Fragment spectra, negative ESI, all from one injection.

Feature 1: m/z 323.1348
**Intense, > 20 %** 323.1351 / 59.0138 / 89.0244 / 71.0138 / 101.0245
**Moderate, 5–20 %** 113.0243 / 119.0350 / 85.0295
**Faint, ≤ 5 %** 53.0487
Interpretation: The ion is C13H23O9-. Collision energy 27.5.
Annotated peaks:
- m/z 323.1351 C13H23O9- (precursor)
- m/z 119.0350 C4H7O4-
- m/z 113.0243 C5H5O3-
- m/z 101.0245 C4H5O3-
- m/z 89.0244 C3H5O3-
- m/z 85.0295 C4H5O2-
- m/z 71.0138 C3H3O2-
- m/z 59.0138 C2H3O2-

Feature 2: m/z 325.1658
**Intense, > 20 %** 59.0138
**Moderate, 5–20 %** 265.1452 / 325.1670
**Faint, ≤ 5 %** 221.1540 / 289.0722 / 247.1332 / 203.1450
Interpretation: The ion is C17H25O6-. Collision energy 27.5.
Annotated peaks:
- m/z 325.1670 C17H25O6- (precursor)
- m/z 265.1452 C15H21O4- (loss of C2H4O2)
- m/z 221.1540 C14H21O2-
- m/z 59.0138 C2H3O2-

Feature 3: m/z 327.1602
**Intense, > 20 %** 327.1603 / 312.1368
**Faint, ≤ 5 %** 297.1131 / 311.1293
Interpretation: The ion is C20H23O4-. Collision energy 27.5.
Annotated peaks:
- m/z 327.1603 C20H23O4- (precursor)
- m/z 312.1368 C19H20O4-•
- m/z 297.1131 C18H17O4- (loss of C2H6)

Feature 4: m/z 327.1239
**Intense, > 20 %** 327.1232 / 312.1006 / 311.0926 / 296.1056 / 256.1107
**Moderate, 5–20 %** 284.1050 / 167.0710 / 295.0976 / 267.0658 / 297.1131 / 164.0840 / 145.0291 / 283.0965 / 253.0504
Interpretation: Ion C19H19O5-, likely [M-H]- of C19H20O5; structure open. Collision energy 27.5.
Annotated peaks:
- m/z 327.1232 C19H19O5- (precursor)
- m/z 312.1006 C18H16O5-•
- m/z 311.0926 C18H15O5- (loss of CH4)
- m/z 297.1131 C18H17O4- (loss of CH2O)
- m/z 296.1056 C18H16O4-•
- m/z 295.0976 C18H15O4- (loss of CH4O)
- m/z 284.1050 C17H16O4-•
- m/z 267.0658 C16H11O4- (loss of C3H8O)
- m/z 256.1107 C16H16O3-•
- m/z 253.0504 C15H9O4- (loss of C4H10O)
- m/z 167.0710 C9H11O3-
- m/z 145.0291 C9H5O2-

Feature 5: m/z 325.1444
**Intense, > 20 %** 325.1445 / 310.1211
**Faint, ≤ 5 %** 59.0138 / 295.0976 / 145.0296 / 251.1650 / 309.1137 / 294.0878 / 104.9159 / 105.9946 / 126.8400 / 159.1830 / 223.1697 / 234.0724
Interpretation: The ion is C20H21O4-. Collision energy 27.5.
Annotated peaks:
- m/z 325.1445 C20H21O4- (precursor)
- m/z 310.1211 C19H18O4-•
- m/z 295.0976 C18H15O4- (loss of C2H6)
- m/z 145.0296 C9H5O2-
- m/z 59.0138 C2H3O2-

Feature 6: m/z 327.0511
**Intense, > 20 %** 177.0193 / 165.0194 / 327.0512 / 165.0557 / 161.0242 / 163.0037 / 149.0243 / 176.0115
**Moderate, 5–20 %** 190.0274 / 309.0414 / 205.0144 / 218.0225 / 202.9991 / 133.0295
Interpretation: Ion C17H11O7-, likely [M-H]- of C17H12O7; structure open. Collision energy 27.5.
Annotated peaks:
- m/z 327.0512 C17H11O7- (precursor)
- m/z 309.0414 C17H9O6- (loss of H2O)
- m/z 218.0225 C11H6O5-•
- m/z 190.0274 C10H6O4-•
- m/z 177.0193 C9H5O4-
- m/z 165.0194 C8H5O4-
- m/z 161.0242 C9H5O3-
- m/z 149.0243 C8H5O3-
- m/z 133.0295 C8H5O2-

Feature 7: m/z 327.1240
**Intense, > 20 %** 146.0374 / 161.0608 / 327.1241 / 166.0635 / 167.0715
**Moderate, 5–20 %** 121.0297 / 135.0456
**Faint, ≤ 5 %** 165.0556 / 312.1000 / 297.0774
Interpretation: Ion C19H19O5-, likely [M-H]- of C19H20O5; structure open. Collision energy 27.5.
Annotated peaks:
- m/z 327.1241 C19H19O5- (precursor)
- m/z 167.0715 C9H11O3-
- m/z 166.0635 C9H10O3-•
- m/z 165.0556 C9H9O3-
- m/z 161.0608 C10H9O2-
- m/z 146.0374 C9H6O2-•
- m/z 135.0456 C8H7O2-
- m/z 121.0297 C7H5O2-

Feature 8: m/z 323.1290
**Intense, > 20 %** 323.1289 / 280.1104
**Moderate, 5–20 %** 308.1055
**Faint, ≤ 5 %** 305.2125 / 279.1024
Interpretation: The ion is C20H19O4-. Collision energy 27.5.
Annotated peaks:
- m/z 323.1289 C20H19O4- (precursor)
- m/z 308.1055 C19H16O4-•
- m/z 280.1104 C18H16O3-•

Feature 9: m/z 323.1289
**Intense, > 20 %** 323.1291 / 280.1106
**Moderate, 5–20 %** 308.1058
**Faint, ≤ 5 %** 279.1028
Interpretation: The ion is C20H19O4-. Collision energy 27.5.
Annotated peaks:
- m/z 323.1291 C20H19O4- (precursor)
- m/z 308.1058 C19H16O4-•
- m/z 280.1106 C18H16O3-•

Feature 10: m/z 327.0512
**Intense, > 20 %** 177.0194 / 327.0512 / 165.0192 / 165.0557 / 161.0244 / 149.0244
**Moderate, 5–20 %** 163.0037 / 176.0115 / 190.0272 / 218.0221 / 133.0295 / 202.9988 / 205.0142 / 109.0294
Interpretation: The ion is C17H11O7-. Collision energy 27.5.
Annotated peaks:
- m/z 327.0512 C17H11O7- (precursor)
- m/z 177.0194 C9H5O4-
- m/z 165.0192 C8H5O4-
- m/z 161.0244 C9H5O3-
- m/z 149.0244 C8H5O3-
- m/z 133.0295 C8H5O2-
- m/z 109.0294 C6H5O2-

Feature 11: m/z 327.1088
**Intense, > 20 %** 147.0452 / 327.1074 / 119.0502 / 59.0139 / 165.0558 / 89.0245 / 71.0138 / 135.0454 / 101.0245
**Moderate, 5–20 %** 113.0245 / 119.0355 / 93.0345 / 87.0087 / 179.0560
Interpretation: Ion C15H19O8-, likely [M-H]- of C15H20O8; structure open. Collision energy 27.5.
Candidates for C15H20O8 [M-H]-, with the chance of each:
- 0.22 O=C(O)C(Cc1ccccc1)OC1OC(CO)C(O)C(O)C1O (in silico)
- 0.78 something else
Annotated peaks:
- m/z 327.1074 C15H19O8- (precursor)
- m/z 179.0560 C6H11O6-
- m/z 165.0558 C9H9O3-
- m/z 147.0452 C9H7O2-
- m/z 135.0454 C8H7O2-
- m/z 119.0502 C8H7O-
- m/z 119.0355 C4H7O4-
- m/z 113.0245 C5H5O3-
- m/z 101.0245 C4H5O3-
- m/z 93.0345 C6H5O-
- m/z 89.0245 C3H5O3-
- m/z 87.0087 C3H3O3-
- m/z 71.0138 C3H3O2-
- m/z 59.0139 C2H3O2-

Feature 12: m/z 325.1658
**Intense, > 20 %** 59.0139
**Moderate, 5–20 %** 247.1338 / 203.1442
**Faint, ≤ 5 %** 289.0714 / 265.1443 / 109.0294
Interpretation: The ion is C17H25O6-. Collision energy 27.5.
Annotated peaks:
- m/z 247.1338 C15H19O3- (loss of C2H6O3)
- m/z 203.1442 C14H19O-
- m/z 59.0139 C2H3O2-

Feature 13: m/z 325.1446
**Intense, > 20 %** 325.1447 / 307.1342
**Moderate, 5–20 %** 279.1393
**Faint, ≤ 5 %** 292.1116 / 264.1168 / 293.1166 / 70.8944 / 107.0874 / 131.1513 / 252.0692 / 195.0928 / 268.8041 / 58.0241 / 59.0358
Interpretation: The ion is C20H21O4-. Collision energy 27.5.
Annotated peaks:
- m/z 325.1447 C20H21O4- (precursor)
- m/z 307.1342 C20H19O3- (loss of H2O)
- m/z 292.1116 C19H16O3-•
- m/z 279.1393 C19H19O2- (loss of CH2O2)

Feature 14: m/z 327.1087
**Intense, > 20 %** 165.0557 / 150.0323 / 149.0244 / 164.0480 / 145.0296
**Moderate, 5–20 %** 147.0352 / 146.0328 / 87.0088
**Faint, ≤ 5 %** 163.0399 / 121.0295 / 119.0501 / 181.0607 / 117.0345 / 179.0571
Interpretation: Ion C15H19O8-, likely [M-H]- of C15H20O8; structure open. Collision energy 27.5.
Annotated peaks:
- m/z 165.0557 C9H9O3-
- m/z 164.0480 C9H8O3-•
- m/z 163.0399 C9H7O3-
- m/z 150.0323 C8H6O3-•
- m/z 149.0244 C8H5O3-
- m/z 145.0296 C9H5O2-
- m/z 87.0088 C3H3O3-

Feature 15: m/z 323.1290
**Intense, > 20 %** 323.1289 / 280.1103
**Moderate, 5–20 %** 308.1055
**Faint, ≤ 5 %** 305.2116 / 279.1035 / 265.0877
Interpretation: The ion is C20H19O4-. Collision energy 27.5.
Annotated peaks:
- m/z 323.1289 C20H19O4- (precursor)
- m/z 308.1055 C19H16O4-•
- m/z 280.1103 C18H16O3-•

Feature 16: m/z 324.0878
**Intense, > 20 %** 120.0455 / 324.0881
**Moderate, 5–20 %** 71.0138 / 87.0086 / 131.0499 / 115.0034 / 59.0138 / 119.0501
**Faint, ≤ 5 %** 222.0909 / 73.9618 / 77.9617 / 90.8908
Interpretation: Ion C18H14NO5-, likely [M-H]- of C18H15NO5; structure open. Collision energy 27.5.
Candidates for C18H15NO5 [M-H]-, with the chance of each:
- 0.13 O=C1OC(C(NC(=O)c2ccccc2)c2ccccc2)C(O)=C1O (in silico)
- 0.87 something else
Annotated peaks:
- m/z 324.0881 C18H14NO5- (precursor)
- m/z 131.0499 C9H7O-
- m/z 120.0455 C7H6NO-
- m/z 119.0501 C8H7O-
- m/z 115.0034 C4H3O4-
- m/z 87.0086 C3H3O3-
- m/z 71.0138 C3H3O2-
- m/z 59.0138 C2H3O2-

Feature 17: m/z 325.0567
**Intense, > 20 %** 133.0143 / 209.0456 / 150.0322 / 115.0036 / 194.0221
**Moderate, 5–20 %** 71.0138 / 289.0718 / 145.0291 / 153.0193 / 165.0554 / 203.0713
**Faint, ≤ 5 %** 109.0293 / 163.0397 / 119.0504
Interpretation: Ion C14H13O9-, likely [M-H]- of C14H14O9; structure open. Collision energy 27.5.
Candidates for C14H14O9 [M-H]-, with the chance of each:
- 0.45 COc1cc(C=CC(=O)OC(CC(=O)O)C(=O)O)cc(O)c1O
- 0.55 something else
Annotated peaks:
- m/z 209.0456 C10H9O5-
- m/z 203.0713 C12H11O3-
- m/z 194.0221 C9H6O5-•
- m/z 165.0554 C9H9O3-
- m/z 153.0193 C7H5O4-
- m/z 150.0322 C8H6O3-•
- m/z 145.0291 C9H5O2-
- m/z 133.0143 C4H5O5-
- m/z 115.0036 C4H3O4-
- m/z 71.0138 C3H3O2-

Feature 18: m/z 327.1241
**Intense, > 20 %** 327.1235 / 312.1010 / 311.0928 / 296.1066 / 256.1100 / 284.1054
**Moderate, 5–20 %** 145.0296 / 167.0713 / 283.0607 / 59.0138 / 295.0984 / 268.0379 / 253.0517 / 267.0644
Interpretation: Ion C19H19O5-, likely [M-H]- of C19H20O5; structure open. Collision energy 27.5.
Annotated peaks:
- m/z 327.1235 C19H19O5- (precursor)
- m/z 312.1010 C18H16O5-•
- m/z 311.0928 C18H15O5- (loss of CH4)
- m/z 296.1066 C18H16O4-•
- m/z 295.0984 C18H15O4- (loss of CH4O)
- m/z 284.1054 C17H16O4-•
- m/z 283.0607 C16H11O5- (loss of C3H8)
- m/z 256.1100 C16H16O3-•
- m/z 253.0517 C15H9O4- (loss of C4H10O)
- m/z 167.0713 C9H11O3-
- m/z 145.0296 C9H5O2-
- m/z 59.0138 C2H3O2-

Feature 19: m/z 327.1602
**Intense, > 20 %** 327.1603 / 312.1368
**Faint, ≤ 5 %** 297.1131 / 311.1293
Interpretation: The ion is C20H23O4-. Collision energy 27.5.
Annotated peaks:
- m/z 327.1603 C20H23O4- (precursor)
- m/z 312.1368 C19H20O4-•
- m/z 297.1131 C18H17O4- (loss of C2H6)

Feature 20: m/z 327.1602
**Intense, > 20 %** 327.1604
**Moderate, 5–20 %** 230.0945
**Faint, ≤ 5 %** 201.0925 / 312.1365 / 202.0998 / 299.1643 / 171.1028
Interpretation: The ion is C20H23O4-. Collision energy 27.5.
Annotated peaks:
- m/z 327.1604 C20H23O4- (precursor)
- m/z 312.1365 C19H20O4-•
- m/z 230.0945 C14H14O3-•
- m/z 202.0998 C13H14O2-•
- m/z 201.0925 C13H13O2-
- m/z 171.1028 C9H15O3-

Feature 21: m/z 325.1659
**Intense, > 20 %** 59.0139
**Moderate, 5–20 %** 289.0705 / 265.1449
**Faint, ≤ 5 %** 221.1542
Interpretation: The ion is C17H25O6-. Collision energy 27.5.
Annotated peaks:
- m/z 265.1449 C15H21O4- (loss of C2H4O2)
- m/z 59.0139 C2H3O2-

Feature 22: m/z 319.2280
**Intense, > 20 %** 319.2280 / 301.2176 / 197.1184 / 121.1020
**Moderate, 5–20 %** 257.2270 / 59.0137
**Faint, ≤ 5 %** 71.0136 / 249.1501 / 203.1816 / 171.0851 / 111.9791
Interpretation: The ion is C20H31O3-. Class: Fatty Acyls. Collision energy 27.5.
Annotated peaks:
- m/z 319.2280 C20H31O3- (precursor)
- m/z 301.2176 C20H29O2- (loss of H2O)
- m/z 257.2270 C19H29- (loss of CH2O3)
- m/z 249.1501 C15H21O3- (loss of C5H10)
- m/z 203.1816 C15H23-
- m/z 197.1184 C11H17O3-
- m/z 121.1020 C9H13-
- m/z 71.0136 C3H3O2-
- m/z 59.0137 C2H3O2-

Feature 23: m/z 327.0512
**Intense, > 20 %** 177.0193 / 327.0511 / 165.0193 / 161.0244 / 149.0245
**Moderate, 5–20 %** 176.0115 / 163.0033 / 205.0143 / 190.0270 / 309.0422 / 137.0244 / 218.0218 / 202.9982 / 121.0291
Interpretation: The ion is C17H11O7-. Collision energy 27.5.
Annotated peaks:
- m/z 327.0511 C17H11O7- (precursor)
- m/z 190.0270 C10H6O4-•
- m/z 177.0193 C9H5O4-
- m/z 165.0193 C8H5O4-
- m/z 161.0244 C9H5O3-
- m/z 149.0245 C8H5O3-
- m/z 137.0244 C7H5O3-
- m/z 121.0291 C7H5O2-

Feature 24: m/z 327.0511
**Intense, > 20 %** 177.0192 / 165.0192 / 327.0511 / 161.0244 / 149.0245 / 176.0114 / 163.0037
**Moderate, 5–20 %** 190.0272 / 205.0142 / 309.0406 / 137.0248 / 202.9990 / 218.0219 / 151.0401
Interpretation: Ion C17H11O7-, likely [M-H]- of C17H12O7; structure open. Collision energy 27.5.
Annotated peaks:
- m/z 327.0511 C17H11O7- (precursor)
- m/z 309.0406 C17H9O6- (loss of H2O)
- m/z 190.0272 C10H6O4-•
- m/z 177.0192 C9H5O4-
- m/z 165.0192 C8H5O4-
- m/z 161.0244 C9H5O3-
- m/z 149.0245 C8H5O3-
- m/z 137.0248 C7H5O3-

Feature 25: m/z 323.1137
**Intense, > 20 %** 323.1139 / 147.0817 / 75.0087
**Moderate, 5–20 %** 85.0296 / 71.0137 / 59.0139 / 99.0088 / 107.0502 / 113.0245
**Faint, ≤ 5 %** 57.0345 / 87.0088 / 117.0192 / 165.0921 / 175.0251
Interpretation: Ion C16H19O7-, likely [M-H]- of C16H20O7; structure open. Collision energy 27.5.
Annotated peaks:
- m/z 323.1139 C16H19O7- (precursor)
- m/z 175.0251 C6H7O6-
- m/z 165.0921 C10H13O2-
- m/z 147.0817 C10H11O-
- m/z 117.0192 C4H5O4-
- m/z 113.0245 C5H5O3-
- m/z 107.0502 C7H7O-
- m/z 99.0088 C4H3O3-
- m/z 87.0088 C3H3O3-
- m/z 85.0296 C4H5O2-
- m/z 75.0087 C2H3O3-
- m/z 71.0137 C3H3O2-
- m/z 59.0139 C2H3O2-
- m/z 57.0345 C3H5O-

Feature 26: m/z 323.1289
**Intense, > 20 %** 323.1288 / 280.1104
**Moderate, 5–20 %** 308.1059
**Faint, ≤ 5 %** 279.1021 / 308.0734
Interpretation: The ion is C20H19O4-. Collision energy 27.5.
Annotated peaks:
- m/z 323.1288 C20H19O4- (precursor)
- m/z 308.1059 C19H16O4-•
- m/z 280.1104 C18H16O3-•

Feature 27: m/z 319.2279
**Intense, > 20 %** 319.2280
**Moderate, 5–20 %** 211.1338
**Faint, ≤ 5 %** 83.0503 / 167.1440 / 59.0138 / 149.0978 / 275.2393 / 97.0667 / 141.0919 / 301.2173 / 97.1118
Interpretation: The ion is C20H31O3-. Collision energy 27.5.
Annotated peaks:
- m/z 319.2280 C20H31O3- (precursor)
- m/z 301.2173 C20H29O2- (loss of H2O)
- m/z 275.2393 C19H31O- (loss of CO2)
- m/z 211.1338 C12H19O3-
- m/z 167.1440 C11H19O-
- m/z 149.0978 C10H13O-
- m/z 141.0919 C8H13O2-
- m/z 97.0667 C6H9O-
- m/z 83.0503 C5H7O-
- m/z 59.0138 C2H3O2-

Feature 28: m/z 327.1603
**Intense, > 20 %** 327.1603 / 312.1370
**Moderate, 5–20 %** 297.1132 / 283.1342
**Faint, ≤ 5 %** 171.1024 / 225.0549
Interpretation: The ion is C20H23O4-. Collision energy 27.5.
Annotated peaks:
- m/z 327.1603 C20H23O4- (precursor)
- m/z 312.1370 C19H20O4-•
- m/z 297.1132 C18H17O4- (loss of C2H6)
- m/z 283.1342 C18H19O3- (loss of C2H4O)

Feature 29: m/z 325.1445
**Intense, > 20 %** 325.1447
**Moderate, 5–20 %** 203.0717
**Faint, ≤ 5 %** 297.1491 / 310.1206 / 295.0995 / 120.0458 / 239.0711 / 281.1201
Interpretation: The ion is C20H21O4-. Collision energy 27.5.
Annotated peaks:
- m/z 325.1447 C20H21O4- (precursor)
- m/z 310.1206 C19H18O4-•
- m/z 297.1491 C19H21O3- (loss of CO)
- m/z 239.0711 C15H11O3- (loss of C5H10O)
- m/z 203.0717 C12H11O3-

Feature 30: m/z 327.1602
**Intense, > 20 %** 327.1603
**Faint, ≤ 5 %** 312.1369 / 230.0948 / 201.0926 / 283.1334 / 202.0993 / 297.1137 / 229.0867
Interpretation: The ion is C20H23O4-. Collision energy 27.5.
Annotated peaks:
- m/z 327.1603 C20H23O4- (precursor)
- m/z 312.1369 C19H20O4-•
- m/z 297.1137 C18H17O4- (loss of C2H6)
- m/z 283.1334 C18H19O3- (loss of C2H4O)
- m/z 230.0948 C14H14O3-•
- m/z 229.0867 C14H13O3- (loss of C6H10O)
- m/z 202.0993 C13H14O2-•
- m/z 201.0926 C13H13O2-

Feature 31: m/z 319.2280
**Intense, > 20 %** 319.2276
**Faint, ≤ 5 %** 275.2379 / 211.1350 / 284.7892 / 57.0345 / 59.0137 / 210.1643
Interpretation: The ion is C20H31O3-. Collision energy 27.5.
Annotated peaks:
- m/z 319.2276 C20H31O3- (precursor)
- m/z 275.2379 C19H31O- (loss of CO2)
- m/z 211.1350 C12H19O3-
- m/z 59.0137 C2H3O2-
- m/z 57.0345 C3H5O-

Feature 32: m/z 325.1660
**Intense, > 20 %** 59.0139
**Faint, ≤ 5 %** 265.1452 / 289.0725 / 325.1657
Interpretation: The ion is C17H25O6-. Collision energy 27.5.
Annotated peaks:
- m/z 325.1657 C17H25O6- (precursor)
- m/z 265.1452 C15H21O4- (loss of C2H4O2)
- m/z 59.0139 C2H3O2-

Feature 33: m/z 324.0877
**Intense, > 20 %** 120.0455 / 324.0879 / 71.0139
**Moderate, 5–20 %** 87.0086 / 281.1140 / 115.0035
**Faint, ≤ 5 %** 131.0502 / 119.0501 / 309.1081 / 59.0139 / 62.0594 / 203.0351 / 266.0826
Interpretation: Ion C18H14NO5-, likely [M-H]- of C18H15NO5; structure open. Collision energy 27.5.
Candidates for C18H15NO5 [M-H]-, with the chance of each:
- 0.13 O=C1OC(C(NC(=O)c2ccccc2)c2ccccc2)C(O)=C1O (in silico)
- 0.87 something else
Annotated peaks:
- m/z 324.0879 C18H14NO5- (precursor)
- m/z 120.0455 C7H6NO-
- m/z 115.0035 C4H3O4-
- m/z 87.0086 C3H3O3-
- m/z 71.0139 C3H3O2-

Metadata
Study organism: Taxus wallichiana var. chinensis
Instrument: Q Exactive
Data set: Reference metabolome of Taxus wallichiana var. chinensis, several tissues, redundant spectra removed
